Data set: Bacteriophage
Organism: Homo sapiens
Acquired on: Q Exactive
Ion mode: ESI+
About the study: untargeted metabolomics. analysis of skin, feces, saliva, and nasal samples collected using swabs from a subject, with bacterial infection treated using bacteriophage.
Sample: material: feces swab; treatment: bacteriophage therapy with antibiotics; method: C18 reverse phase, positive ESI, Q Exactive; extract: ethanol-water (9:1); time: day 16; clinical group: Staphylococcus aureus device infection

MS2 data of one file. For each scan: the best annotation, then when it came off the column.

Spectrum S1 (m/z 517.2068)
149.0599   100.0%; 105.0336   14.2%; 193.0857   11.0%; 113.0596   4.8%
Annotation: Best ion formula, uncertain: C27H33O10+. Retention 5.19 min.
Fragment ions: 105.0336 C7H5O+ | 113.0596 C6H9O2+ | 149.0599 C9H9O2+ | 193.0857 C11H13O3+

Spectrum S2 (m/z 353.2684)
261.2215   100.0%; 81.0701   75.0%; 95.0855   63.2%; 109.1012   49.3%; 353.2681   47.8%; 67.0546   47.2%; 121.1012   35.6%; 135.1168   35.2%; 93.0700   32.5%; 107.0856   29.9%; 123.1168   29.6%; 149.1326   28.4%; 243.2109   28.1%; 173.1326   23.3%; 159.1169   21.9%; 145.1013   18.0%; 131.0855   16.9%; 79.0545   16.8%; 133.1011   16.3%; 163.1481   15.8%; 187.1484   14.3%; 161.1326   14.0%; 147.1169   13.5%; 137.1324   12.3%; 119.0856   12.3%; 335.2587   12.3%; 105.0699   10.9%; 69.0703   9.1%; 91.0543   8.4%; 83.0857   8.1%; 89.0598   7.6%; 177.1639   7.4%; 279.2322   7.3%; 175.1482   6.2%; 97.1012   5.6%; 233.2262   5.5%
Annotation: [M+H]+ of MG 18:3, C21H36O4. Retention 5.73 min.
Fragment ions: 67.0546 C5H7+ | 69.0703 C5H9+ | 79.0545 C6H7+ | 81.0701 C6H9+ | 83.0857 C6H11+ | 91.0543 C7H7+ | 93.0700 C7H9+ | 95.0855 C7H11+ | 97.1012 C7H13+ | 105.0699 C8H9+ | 107.0856 C8H11+ | 109.1012 C8H13+ | 119.0856 C9H11+ | 121.1012 C9H13+ | 123.1168 C9H15+ | 131.0855 C10H11+ | 133.1011 C10H13+ | 135.1168 C10H15+ | 137.1324 C10H17+ | 145.1013 C11H13+ | 147.1169 C11H15+ | 149.1326 C11H17+ | 159.1169 C12H15+ | 161.1326 C12H17+ | 163.1481 C12H19+ | 173.1326 C13H17+ | 175.1482 C13H19+ | 177.1639 C13H21+ | 187.1484 C14H19+ | 233.2262 C17H29+ | 243.2109 C18H27+ | 261.2215 C18H29O+ (C3H8O3 lost) | 279.2322 C18H31O2+ (C3H6O2 lost) | 335.2587 C21H35O3+ (H2O lost) | 353.2681 C21H37O4+ precursor

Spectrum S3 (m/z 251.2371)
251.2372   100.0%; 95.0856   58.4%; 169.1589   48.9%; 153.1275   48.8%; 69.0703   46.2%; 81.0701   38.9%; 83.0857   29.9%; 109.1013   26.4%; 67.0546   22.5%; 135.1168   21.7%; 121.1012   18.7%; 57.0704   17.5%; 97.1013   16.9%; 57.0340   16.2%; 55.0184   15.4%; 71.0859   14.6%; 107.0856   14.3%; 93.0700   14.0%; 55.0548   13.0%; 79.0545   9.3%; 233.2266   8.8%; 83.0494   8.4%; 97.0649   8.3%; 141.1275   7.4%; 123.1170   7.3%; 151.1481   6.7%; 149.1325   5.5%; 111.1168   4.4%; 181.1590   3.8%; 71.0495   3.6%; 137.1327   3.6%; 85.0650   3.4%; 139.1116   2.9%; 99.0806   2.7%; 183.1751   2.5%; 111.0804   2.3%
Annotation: Ion C17H31O+, likely [M+H]+ of C17H30O; structure open. Likely class: Organooxygen compounds. Retention 5.70 min.
Fragment ions: 55.0184 C3H3O+ | 55.0548 C4H7+ | 57.0340 C3H5O+ | 57.0704 C4H9+ | 67.0546 C5H7+ | 69.0703 C5H9+ | 71.0495 C4H7O+ | 71.0859 C5H11+ | 79.0545 C6H7+ | 81.0701 C6H9+ | 83.0494 C5H7O+ | 83.0857 C6H11+ | 85.0650 C5H9O+ | 93.0700 C7H9+ | 95.0856 C7H11+ | 97.0649 C6H9O+ | 97.1013 C7H13+ | 99.0806 C6H11O+ | 107.0856 C8H11+ | 109.1013 C8H13+ | 111.1168 C8H15+ | 121.1012 C9H13+ | 123.1170 C9H15+ | 135.1168 C10H15+ | 137.1327 C10H17+ | 139.1116 C9H15O+ | 141.1275 C9H17O+ | 149.1325 C11H17+ | 151.1481 C11H19+ | 153.1275 C10H17O+ (C7H14 lost) | 169.1589 C11H21O+ (C6H10 lost) | 181.1590 C12H21O+ (C5H10 lost) | 183.1751 C12H23O+ (C5H8 lost) | 233.2266 C17H29+ (H2O lost) | 251.2372 C17H31O+ precursor
Ranked candidates for C17H30O [M+H]+: CCCCCCCCC(=O)C=CC1CCCCC1 (in silico) 11% | none of these 89%

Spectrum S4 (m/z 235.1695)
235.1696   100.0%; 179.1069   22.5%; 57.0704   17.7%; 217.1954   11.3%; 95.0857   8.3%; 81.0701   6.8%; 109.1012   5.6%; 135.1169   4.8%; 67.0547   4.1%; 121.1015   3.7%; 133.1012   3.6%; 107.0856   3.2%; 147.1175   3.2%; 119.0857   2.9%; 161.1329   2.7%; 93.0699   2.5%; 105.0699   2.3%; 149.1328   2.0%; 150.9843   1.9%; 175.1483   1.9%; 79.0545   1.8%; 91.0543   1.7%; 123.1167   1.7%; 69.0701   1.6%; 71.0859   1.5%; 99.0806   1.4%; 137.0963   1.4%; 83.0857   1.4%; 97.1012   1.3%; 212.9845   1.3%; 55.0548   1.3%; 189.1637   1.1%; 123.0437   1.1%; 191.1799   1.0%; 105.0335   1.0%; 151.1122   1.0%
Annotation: Ion C15H23O2+, likely [M+H]+ of C15H22O2; structure open. Retention 5.27 min.
Fragment ions: 55.0548 C4H7+ | 57.0704 C4H9+ | 67.0547 C5H7+ | 69.0701 C5H9+ | 71.0859 C5H11+ | 79.0545 C6H7+ | 81.0701 C6H9+ | 83.0857 C6H11+ | 91.0543 C7H7+ | 93.0699 C7H9+ | 95.0857 C7H11+ | 97.1012 C7H13+ | 99.0806 C6H11O+ | 105.0335 C7H5O+ | 105.0699 C8H9+ | 107.0856 C8H11+ | 109.1012 C8H13+ | 119.0857 C9H11+ | 121.1015 C9H13+ | 123.0437 C7H7O2+ | 123.1167 C9H15+ | 133.1012 C10H13+ | 135.1169 C10H15+ | 137.0963 C9H13O+ (C6H10O lost) | 147.1175 C11H15+ (C4H8O2 lost) | 149.1328 C11H17+ (C4H6O2 lost) | 151.1122 C10H15O+ (C5H8O lost) | 161.1329 C12H17+ (C3H6O2 lost) | 175.1483 C13H19+ (C2H4O2 lost) | 179.1069 C11H15O2+ (C4H8 lost) | 189.1637 C14H21+ (CH2O2 lost) | 191.1799 C14H23+ (CO2 lost) | 235.1696 C15H23O2+ precursor
Ranked candidates for C15H22O2 [M+H]+: 3,5-Ditert-butyl-4-hydroxybenzaldehyde, CC(C)(C)c1cc(C=O)cc(C(C)(C)C)c1O 22% | 3,5-Di-tert-butylsalicylaldehyde, CC(C)(C)c1cc(C=O)c(O)c(C(C)(C)C)c1 13% | 3,5-Di-tert-butylbenzoic acid, CC(C)(C)c1cc(C(=O)O)cc(C(C)(C)C)c1 4% | none of these 61%

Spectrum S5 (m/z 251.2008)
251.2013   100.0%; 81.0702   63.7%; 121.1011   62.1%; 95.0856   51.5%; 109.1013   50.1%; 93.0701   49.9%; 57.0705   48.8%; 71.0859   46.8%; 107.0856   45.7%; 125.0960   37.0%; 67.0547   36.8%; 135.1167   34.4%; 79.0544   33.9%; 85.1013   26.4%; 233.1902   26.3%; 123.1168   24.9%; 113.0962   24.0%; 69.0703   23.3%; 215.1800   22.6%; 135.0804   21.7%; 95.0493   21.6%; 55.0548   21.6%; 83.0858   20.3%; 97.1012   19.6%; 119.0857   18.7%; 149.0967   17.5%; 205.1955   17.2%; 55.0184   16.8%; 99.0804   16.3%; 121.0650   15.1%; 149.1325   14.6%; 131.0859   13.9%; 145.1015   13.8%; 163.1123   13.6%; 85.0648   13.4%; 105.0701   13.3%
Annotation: Composition C16H27O2+; not identified further. Retention 5.17 min.
Fragment ions: 55.0184 C3H3O+ | 55.0548 C4H7+ | 57.0705 C4H9+ | 67.0547 C5H7+ | 69.0703 C5H9+ | 71.0859 C5H11+ | 79.0544 C6H7+ | 81.0702 C6H9+ | 83.0858 C6H11+ | 85.0648 C5H9O+ | 85.1013 C6H13+ | 93.0701 C7H9+ | 95.0493 C6H7O+ | 95.0856 C7H11+ | 97.1012 C7H13+ | 99.0804 C6H11O+ | 105.0701 C8H9+ | 107.0856 C8H11+ | 109.1013 C8H13+ | 113.0962 C7H13O+ | 119.0857 C9H11+ | 121.0650 C8H9O+ | 121.1011 C9H13+ | 123.1168 C9H15+ | 125.0960 C8H13O+ | 131.0859 C10H11+ | 135.0804 C9H11O+ | 135.1167 C10H15+ | 149.0967 C10H13O+ | 149.1325 C11H17+ | 163.1123 C11H15O+ (C5H12O lost) | 205.1955 C15H25+ (CH2O2 lost) | 215.1800 C16H23+ (2 H2O lost) | 233.1902 C16H25O+ (H2O lost) | 251.2013 C16H27O2+ precursor

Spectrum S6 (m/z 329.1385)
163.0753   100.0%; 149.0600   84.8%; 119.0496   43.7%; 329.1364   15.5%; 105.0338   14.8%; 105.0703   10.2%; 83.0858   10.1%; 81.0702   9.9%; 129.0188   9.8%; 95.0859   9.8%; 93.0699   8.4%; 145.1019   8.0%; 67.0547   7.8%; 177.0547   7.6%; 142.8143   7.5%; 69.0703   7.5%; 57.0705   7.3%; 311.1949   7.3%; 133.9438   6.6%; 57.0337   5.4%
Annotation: Composition C19H21O5+; not identified further. Retention 5.14 min.
Fragment ions: 57.0337 C3H5O+ | 57.0705 C4H9+ | 67.0547 C5H7+ | 69.0703 C5H9+ | 81.0702 C6H9+ | 83.0858 C6H11+ | 93.0699 C7H9+ | 95.0859 C7H11+ | 105.0338 C7H5O+ | 105.0703 C8H9+ | 119.0496 C8H7O+ | 129.0188 C5H5O4+ | 145.1019 C11H13+ | 149.0600 C9H9O2+ | 163.0753 C10H11O2+ | 177.0547 C10H9O3+ | 329.1364 C19H21O5+ precursor

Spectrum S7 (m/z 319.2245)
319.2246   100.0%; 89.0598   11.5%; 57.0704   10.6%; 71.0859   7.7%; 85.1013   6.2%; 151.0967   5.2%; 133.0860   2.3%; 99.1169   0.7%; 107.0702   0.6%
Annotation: Composition C18H32NaO3+; not identified further. Another ion of the same compound would help confirm this. Retention 5.65 min.
Fragment ions: 57.0704 C4H9+ | 71.0859 C5H11+ | 85.1013 C6H13+ | 99.1169 C7H15+ | 107.0702 C4H11O3+ | 319.2246 C18H32NaO3+ precursor

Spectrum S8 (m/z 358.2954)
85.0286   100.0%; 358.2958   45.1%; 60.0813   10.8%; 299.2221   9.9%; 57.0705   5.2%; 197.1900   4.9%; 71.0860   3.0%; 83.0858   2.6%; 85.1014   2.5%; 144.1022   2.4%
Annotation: Level 3: CAR 13:0 | C20H39NO4 | [M+H]+. Retention 4.76 min.
Fragment ions: 57.0705 C4H9+ | 60.0813 C3H10N+ | 85.0286 C4H5O2+ | 197.1900 C13H25O+ | 299.2221 C17H31O4+ (C3H9N lost) | 358.2958 C20H40NO4+ precursor

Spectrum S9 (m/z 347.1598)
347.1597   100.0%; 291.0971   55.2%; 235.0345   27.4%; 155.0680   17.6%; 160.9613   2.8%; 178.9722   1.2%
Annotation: Ion C14H29NaO6P+, likely [M+Na]+ of C14H29O6P; structure open. Retention 5.24 min.
Fragment ions: 155.0680 C6H12NaO3+ | 160.9613 C2H3NaO5P+ | 235.0345 C6H13NaO6P+ | 291.0971 C10H21NaO6P+ (C4H8 lost) | 347.1597 C14H29NaO6P+ precursor
Ranked candidates for C14H29O6P [M+Na]+: CCCCOC(=O)COP(=O)(OCCCC)OCCCC (in silico) 17% | none of these 83%

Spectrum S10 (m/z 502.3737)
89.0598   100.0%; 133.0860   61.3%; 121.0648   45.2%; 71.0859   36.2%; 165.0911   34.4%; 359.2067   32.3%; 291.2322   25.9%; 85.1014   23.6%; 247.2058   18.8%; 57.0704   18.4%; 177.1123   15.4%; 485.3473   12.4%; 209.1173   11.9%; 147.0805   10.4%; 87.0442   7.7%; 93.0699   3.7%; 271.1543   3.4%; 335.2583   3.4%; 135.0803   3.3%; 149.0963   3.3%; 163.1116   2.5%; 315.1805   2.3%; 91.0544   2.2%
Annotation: Composition C27H52NO7+; not identified further. Likely class: Benzene and substituted derivatives. Retention 5.72 min.
Fragment ions: 57.0704 C4H9+ | 71.0859 C5H11+ | 85.1014 C6H13+ | 87.0442 C4H7O2+ | 121.0648 C8H9O+ | 147.0805 C10H11O+ | 165.0911 C10H13O2+ | 209.1173 C12H17O3+ | 247.2058 C17H27O+ | 359.2067 C18H31O7+ | 485.3473 C27H49O7+ (NH3 lost)

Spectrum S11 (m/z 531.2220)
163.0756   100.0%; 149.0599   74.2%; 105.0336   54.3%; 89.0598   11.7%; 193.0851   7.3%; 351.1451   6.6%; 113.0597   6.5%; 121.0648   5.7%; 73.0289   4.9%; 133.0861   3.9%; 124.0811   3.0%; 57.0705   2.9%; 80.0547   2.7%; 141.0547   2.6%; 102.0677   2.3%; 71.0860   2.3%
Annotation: Composition C28H35O10+; not identified further. Another ion of the same compound would help confirm this. Retention 5.42 min.
Fragment ions: 73.0289 C3H5O2+ | 89.0598 C4H9O2+ | 105.0336 C7H5O+ | 113.0597 C6H9O2+ | 121.0648 C8H9O+ | 149.0599 C9H9O2+ | 163.0756 C10H11O2+ | 193.0851 C11H13O3+ | 351.1451 C18H23O7+

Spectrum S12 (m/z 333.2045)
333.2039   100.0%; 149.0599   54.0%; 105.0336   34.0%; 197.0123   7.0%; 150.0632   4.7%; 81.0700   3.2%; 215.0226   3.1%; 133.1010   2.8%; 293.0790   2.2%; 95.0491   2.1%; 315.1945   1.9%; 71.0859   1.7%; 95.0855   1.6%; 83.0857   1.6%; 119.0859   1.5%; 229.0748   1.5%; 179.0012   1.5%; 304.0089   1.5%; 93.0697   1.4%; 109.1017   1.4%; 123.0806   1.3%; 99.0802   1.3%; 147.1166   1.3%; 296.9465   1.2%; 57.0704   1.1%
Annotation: Composition C18H30NaO4+; not identified further. Another ion of the same compound would help confirm this. Retention 4.97 min.
Fragment ions: 81.0700 C6H9+ | 105.0336 C7H5O+ | 133.1010 C10H13+ | 149.0599 C9H9O2+ | 333.2039 C18H30NaO4+ precursor

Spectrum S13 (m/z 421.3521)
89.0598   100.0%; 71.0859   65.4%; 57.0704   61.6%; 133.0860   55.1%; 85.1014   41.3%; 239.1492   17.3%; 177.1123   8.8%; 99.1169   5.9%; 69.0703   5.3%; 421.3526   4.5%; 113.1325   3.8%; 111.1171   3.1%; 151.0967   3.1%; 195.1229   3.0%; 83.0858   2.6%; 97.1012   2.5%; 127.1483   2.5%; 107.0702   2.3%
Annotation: Ion C23H49O6+, likely [M+H]+ of C23H48O6; structure open. Likely class: Organooxygen compounds. Retention 5.79 min.
Fragment ions: 57.0704 C4H9+ | 69.0703 C5H9+ | 71.0859 C5H11+ | 85.1014 C6H13+ | 99.1169 C7H15+ | 239.1492 C10H23O6+ | 421.3526 C23H49O6+ precursor
Ranked candidates for C23H48O6 [M+H]+: 2-[2-[2-[2-(2-tridecoxyethoxy)ethoxy]ethoxy]ethoxy]ethanol, CCCCCCCCCCCCCOCCOCCOCCOCCOCCO 48% | none of these 52%

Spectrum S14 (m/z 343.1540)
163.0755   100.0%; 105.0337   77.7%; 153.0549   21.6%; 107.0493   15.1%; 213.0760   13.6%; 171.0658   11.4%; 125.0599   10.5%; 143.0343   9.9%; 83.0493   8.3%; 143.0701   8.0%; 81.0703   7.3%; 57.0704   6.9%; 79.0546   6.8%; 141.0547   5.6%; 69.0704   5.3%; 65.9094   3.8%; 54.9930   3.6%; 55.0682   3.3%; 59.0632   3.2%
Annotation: Composition C20H23O5+; not identified further. Likely class: Benzene and substituted derivatives. Retention 5.30 min.
Fragment ions: 57.0704 C4H9+ | 69.0704 C5H9+ | 79.0546 C6H7+ | 81.0703 C6H9+ | 83.0493 C5H7O+ | 105.0337 C7H5O+ | 107.0493 C7H7O+ | 125.0599 C7H9O2+ | 141.0547 C7H9O3+ | 143.0343 C6H7O4+ | 143.0701 C7H11O3+ | 153.0549 C8H9O3+ | 163.0755 C10H11O2+ | 171.0658 C8H11O4+ | 213.0760 C10H13O5+

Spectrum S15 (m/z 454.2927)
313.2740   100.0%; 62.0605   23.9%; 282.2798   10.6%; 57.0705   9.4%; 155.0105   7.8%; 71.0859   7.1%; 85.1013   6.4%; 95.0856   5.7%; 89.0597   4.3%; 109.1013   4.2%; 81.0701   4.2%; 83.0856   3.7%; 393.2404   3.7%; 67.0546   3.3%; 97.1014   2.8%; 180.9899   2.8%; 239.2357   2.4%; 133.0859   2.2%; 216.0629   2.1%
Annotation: lysophosphatidylethanolamine; LPE 16:0; C21H44NO7P; [M+H]+. The spectrum gives chain length, not branching or attachment site. Retention 5.25 min.
Fragment ions: 57.0705 C4H9+ | 62.0605 C2H8NO+ | 71.0859 C5H11+ | 81.0701 C6H9+ | 85.1013 C6H13+ | 89.0597 C4H9O2+ | 95.0856 C7H11+ | 109.1013 C8H13+ | 155.0105 C3H8O5P+ | 282.2798 C18H36NO+ | 313.2740 C19H37O3+

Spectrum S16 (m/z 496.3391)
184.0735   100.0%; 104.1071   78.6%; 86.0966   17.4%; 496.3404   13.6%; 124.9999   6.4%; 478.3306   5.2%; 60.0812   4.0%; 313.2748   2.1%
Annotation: Level 3: LPC 16:0 | C24H50NO7P | [M+H]+. Retention 5.40 min.
Fragment ions: 60.0812 C3H10N+ | 86.0966 C5H12N+ | 104.1071 C5H14NO+ | 124.9999 C2H6O4P+ | 184.0735 C5H15NO4P+ | 478.3306 C24H49NO6P+ (H2O lost) | 496.3404 C24H51NO7P+ precursor

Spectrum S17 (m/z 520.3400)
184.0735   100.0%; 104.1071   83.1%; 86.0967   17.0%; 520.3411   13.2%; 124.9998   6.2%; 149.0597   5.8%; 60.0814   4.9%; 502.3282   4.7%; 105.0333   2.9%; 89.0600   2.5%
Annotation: Fragments are those of a lysophosphatidylcholine. Mass fits LPC 18:2, C26H50NO7P, as [M+H]+. Retention 5.22 min.
Fragment ions: 60.0814 C3H10N+ | 86.0967 C5H12N+ | 104.1071 C5H14NO+ | 124.9998 C2H6O4P+ | 149.0597 C9H9O2+ | 184.0735 C5H15NO4P+ | 502.3282 C26H49NO6P+ (H2O lost) | 520.3411 C26H51NO7P+ precursor

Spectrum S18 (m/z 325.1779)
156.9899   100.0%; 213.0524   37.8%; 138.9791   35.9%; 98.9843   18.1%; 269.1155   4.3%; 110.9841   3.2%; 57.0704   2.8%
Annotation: Ion C14H30O6P+, likely [M+H]+ of C14H29O6P; structure open. Likely class: Organic phosphonic acids and derivatives. Retention 5.24 min.
Fragment ions: 98.9843 H4O4P+ | 138.9791 C2H4O5P+ | 156.9899 C2H6O6P+ | 213.0524 C6H14O6P+ | 269.1155 C10H22O6P+ (C4H8 lost)
